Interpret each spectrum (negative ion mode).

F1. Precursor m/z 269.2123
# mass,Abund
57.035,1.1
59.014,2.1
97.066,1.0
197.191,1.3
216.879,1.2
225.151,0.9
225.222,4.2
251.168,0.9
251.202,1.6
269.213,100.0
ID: Ion C16H29O3-, likely [M-H]- of C16H30O3; structure open. Class: Fatty Acyls. Confidence 0.95. It comes off at 892 s. Collision energy 28.
Chance of each structure for C16H30O3 [M-H]-: 16-oxohexadecanoic acid, O=CCCCCCCCCCCCCCCC(=O)O: 17%; 15-oxo-hexadecanoic acid, CC(=O)CCCCCCCCCCCCCC(=O)O: 7%; 14-oxohexadecanoic acid, CCC(=O)CCCCCCCCCCCCC(=O)O: 6%; 11-Oxohexadecanoic acid, CCCCCC(=O)CCCCCCCCCC(=O)O: 5%; 4-keto palmitic acid, CCCCCCCCCCCCC(=O)CCC(=O)O: 3%; not listed: 62%

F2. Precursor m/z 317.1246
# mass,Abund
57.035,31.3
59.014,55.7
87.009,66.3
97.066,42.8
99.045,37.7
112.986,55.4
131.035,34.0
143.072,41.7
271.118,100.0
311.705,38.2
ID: Composition C14H21O8-; not identified further. Confidence 0.94. It comes off at 895 s. Collision energy 28.

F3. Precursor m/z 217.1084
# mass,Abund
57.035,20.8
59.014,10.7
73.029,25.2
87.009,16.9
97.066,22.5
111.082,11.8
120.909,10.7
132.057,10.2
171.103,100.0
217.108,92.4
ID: Composition C10H17O5-; not identified further. Confidence 1.00. It comes off at 896 s. Collision energy 28.

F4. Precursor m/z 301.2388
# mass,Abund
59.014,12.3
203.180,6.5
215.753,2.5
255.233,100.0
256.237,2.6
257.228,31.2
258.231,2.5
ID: Composition C17H33O4-; not identified further. Confidence 1.00. It comes off at 896 s. Collision energy 28.

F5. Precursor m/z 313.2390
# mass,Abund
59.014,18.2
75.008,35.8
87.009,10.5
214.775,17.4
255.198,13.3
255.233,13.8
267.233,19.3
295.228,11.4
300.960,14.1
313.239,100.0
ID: Composition C18H33O4-; not identified further. Confidence 0.98. It comes off at 900 s. Collision energy 28.

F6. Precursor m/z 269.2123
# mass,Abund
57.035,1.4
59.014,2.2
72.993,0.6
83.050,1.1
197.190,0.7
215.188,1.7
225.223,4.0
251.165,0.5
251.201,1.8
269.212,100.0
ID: Ion C16H29O3-, likely [M-H]- of C16H30O3; structure open. Class: Fatty Acyls. Confidence 0.96. It comes off at 900 s. Collision energy 28.
Chance of each structure for C16H30O3 [M-H]-: 16-oxohexadecanoic acid, O=CCCCCCCCCCCCCCCC(=O)O: 17%; 15-oxo-hexadecanoic acid, CC(=O)CCCCCCCCCCCCCC(=O)O: 7%; 14-oxohexadecanoic acid, CCC(=O)CCCCCCCCCCCCC(=O)O: 6%; 11-Oxohexadecanoic acid, CCCCCC(=O)CCCCCCCCCC(=O)O: 5%; 4-keto palmitic acid, CCCCCCCCCCCCC(=O)CCC(=O)O: 3%; not listed: 62%

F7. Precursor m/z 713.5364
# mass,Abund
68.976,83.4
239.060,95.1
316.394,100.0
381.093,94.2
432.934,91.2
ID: No confident match or formula. It comes off at 898 s. Collision energy 28.

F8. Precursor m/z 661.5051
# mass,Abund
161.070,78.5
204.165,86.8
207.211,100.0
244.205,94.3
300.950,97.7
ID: Unknown. It comes off at 894 s. Collision energy 28.

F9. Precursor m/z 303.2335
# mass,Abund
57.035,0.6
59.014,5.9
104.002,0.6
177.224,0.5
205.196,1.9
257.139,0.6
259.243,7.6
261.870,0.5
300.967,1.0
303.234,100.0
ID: Ion C20H31O2-, likely [M-H]- of C20H32O2; structure open. Class: Fatty Acyls. Confidence 0.94. It comes off at 899 s. Collision energy 28.

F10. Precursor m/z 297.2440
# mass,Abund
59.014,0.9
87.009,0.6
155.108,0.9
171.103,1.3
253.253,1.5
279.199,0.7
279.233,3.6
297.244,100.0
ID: Composition C18H33O3-; not identified further. Class: Fatty Acyls. Confidence 1.00. It comes off at 899 s. Collision energy 28.

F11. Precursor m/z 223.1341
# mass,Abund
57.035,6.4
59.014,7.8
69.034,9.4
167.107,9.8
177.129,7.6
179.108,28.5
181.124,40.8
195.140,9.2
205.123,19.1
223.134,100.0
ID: Composition C13H19O3-; not identified further. Confidence 1.00. It comes off at 893 s. Collision energy 28.

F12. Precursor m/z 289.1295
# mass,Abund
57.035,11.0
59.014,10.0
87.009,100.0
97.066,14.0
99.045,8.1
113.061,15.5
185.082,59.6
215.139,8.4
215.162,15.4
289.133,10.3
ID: Composition C13H21O7-; not identified further. Confidence 0.97. It comes off at 896 s. Collision energy 28.

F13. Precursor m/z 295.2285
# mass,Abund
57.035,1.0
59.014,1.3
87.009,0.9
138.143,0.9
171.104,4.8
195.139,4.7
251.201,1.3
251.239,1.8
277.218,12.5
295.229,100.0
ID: Composition C18H31O3-; not identified further. Class: Fatty Acyls. Confidence 1.00. It comes off at 897 s. Collision energy 28.

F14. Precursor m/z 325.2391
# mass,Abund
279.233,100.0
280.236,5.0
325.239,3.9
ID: Composition C19H33O4-; not identified further. Confidence 0.99. It comes off at 895 s. Collision energy 28.

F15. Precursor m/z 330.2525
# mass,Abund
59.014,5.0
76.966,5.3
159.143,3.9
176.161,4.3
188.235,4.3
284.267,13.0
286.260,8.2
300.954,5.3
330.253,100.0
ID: Unassigned. It comes off at 892 s. Collision energy 28.

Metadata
Organism or sample type: Mus musculus
MS platform: Thermo Q Exactive HF hybrid Orbitrap
Medium: standard chow diet
Material: liver
Project: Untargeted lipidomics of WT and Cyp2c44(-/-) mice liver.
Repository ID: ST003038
